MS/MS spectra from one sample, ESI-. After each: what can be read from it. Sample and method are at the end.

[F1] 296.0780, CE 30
105.0195 | 0.08 = C3H5O4-;
136.0407 | 0.13 = C7H6NO2-;
164.0717 | 0.51 = C9H10NO2-;
208.0616 | 1.00 = C10H10NO4- (C3H4O3 lost)
Annotation: Likely formula C13H15NO7 ([M-H]-, ion C13H14NO7-). Likely class: Carboxylic acids and derivatives. Estimated probability 1.00. Retention time: 4.0 min.

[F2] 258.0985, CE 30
84.0454 | 0.08 = C4H6NO-;
85.0294 | 0.03;
127.8704 | 0.04;
128.0717 | 0.83 = C6H10NO2-;
129.0558 | 0.07 = C6H9O3-;
142.1237 | 0.05 = C8H16NO-;
152.1079 | 0.04;
170.1186 | 0.20 = C9H16NO2- (C2O4 lost);
196.0977 | 0.09 = C10H14NO3- (CH2O3 lost);
214.1085 | 1.00 = C10H16NO4- (CO2 lost);
219.8455 | 0.35;
221.8425 | 0.74;
222.8416 | 0.04;
258.0989 | 0.10 = C11H16NO6- precursor
Annotation: Ion formula C11H16NO6-; adduct and structure open. Estimated probability 1.00. Retention time: 4.0 min.

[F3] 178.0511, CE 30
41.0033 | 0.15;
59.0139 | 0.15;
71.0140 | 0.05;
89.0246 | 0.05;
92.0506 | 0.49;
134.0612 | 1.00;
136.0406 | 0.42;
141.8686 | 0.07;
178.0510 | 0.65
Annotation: Unknown. Retention time: 4.0 min.

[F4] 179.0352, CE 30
59.0138 | 1.00 = C2H3O2-;
71.0139 | 0.47 = C3H3O2-;
77.0400 | 0.04;
85.0299 | 0.05;
89.0245 | 0.61;
93.0541 | 0.04;
101.0245 | 0.08;
107.0504 | 0.33 = C7H7O- (C2O3 lost);
113.0245 | 0.10 = C5H5O3- (C4H2O lost);
135.0452 | 0.22 = C8H7O2- (CO2 lost);
135.0646 | 0.10;
137.0437 | 0.04;
158.9877 | 0.07;
179.0347 | 0.11 = C9H7O4- precursor
Annotation: Ion formula C9H7O4-; adduct and structure open. Estimated probability 1.00. Retention time: 4.0 min.

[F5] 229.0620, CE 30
59.0138 | 0.04 = C2H3O2-;
130.0669 | 0.04 = C9H8N- (C3HNO3 lost);
158.0614 | 0.07 = C10H8NO- (C2HNO2 lost);
183.0571 | 0.03;
185.0722 | 1.00 = C11H9N2O- (CO2 lost);
229.0620 | 0.45 = C12H9N2O3- precursor
Annotation: Likely formula C12H10N2O3 ([M-H]-, ion C12H9N2O3-). Estimated probability 0.98. Retention time: 4.0 min.
Candidates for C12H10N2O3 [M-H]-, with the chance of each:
- O=C1NC(C(=O)O)Cc2c[nH]c3cccc1c23, p=25%
- O=C1NC(C(=O)O)Cc2c1[nH]c1ccccc21, p=21%
- something else, p=54%

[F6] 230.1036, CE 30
59.0144 | 0.04 = C2H3O2-;
62.9476 | 0.04;
82.0298 | 0.23 = C4H4NO-;
114.0925 | 0.07 = C6H12NO-;
125.8740 | 0.04;
129.0562 | 0.09 = C6H9O3-;
142.0874 | 1.00 = C7H12NO2- (C3H4O3 lost);
146.0799 | 0.04;
168.1030 | 0.95 = C9H14NO2- (CH2O3 lost);
186.0774 | 0.13 = C8H12NO4- (C2H4O lost);
186.1132 | 0.38 = C9H16NO3- (CO2 lost);
230.1056 | 0.07 = C10H16NO5- precursor
Annotation: Likely formula C10H17NO5 ([M-H]-, ion C10H16NO5-). Likely class: Carboxylic acids and derivatives. Estimated probability 0.99. Retention time: 4.0 min.

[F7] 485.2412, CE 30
114.0561 | 0.33 = C5H8NO2-;
127.0514 | 1.00 = C5H7N2O2-;
128.0358 | 0.04 = C5H6NO3-;
130.0871 | 0.06 = C6H12NO2-;
140.0723 | 0.07 = C7H10NO2-;
217.1339 | 0.05 = C13H17N2O-;
223.1082 | 0.06 = C11H15N2O3-;
227.1401 | 0.31 = C11H19N2O3-;
242.1187 | 0.24 = C15H16NO2-;
257.0928 | 0.15 = C14H13N2O3-;
261.1242 | 0.19 = C14H17N2O3-;
313.1926 | 0.05 = C19H25N2O2-;
326.1871 | 0.21 = C19H24N3O2-;
485.2353 | 0.45 = C25H33N4O6- precursor
Annotation: Ion formula C25H33N4O6-; adduct and structure open. Estimated probability 1.00. Retention time: 4.1 min.

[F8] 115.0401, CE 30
41.9985 | 0.14;
59.0138 | 0.14 = C2H3O2- (C3H4O lost);
71.0140 | 0.39 = C3H3O2- (C2H4O lost);
71.0504 | 0.21 = C4H7O- (CO2 lost);
72.0099 | 0.10;
74.0248 | 0.15;
98.0253 | 0.18;
115.0402 | 1.00 = C5H7O3- precursor
Annotation: Likely formula C5H8O3 ([M-H]-, ion C5H7O3-). Likely class: Fatty Acyls. Estimated probability 0.97. Retention time: 4.1 min.
Candidates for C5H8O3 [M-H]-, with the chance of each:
- 5-oxopentanoate, O=CCCCC(=O)O, p=41%
- Levulinic acid, CC(=O)CCC(=O)O, p=4%
- something else, p=55%

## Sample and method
Sample origin: Lacticaseibacillus casei
MS platform: Thermo Orbitrap Exploris 120
Sample: medium: MRS; treatment: hydrogen peroxide oxidative stress; method: negative ion mode, reversed phase; time: 2 hours; dose: 1.5 mM; genotype: wild type; material: bacterial cells
Data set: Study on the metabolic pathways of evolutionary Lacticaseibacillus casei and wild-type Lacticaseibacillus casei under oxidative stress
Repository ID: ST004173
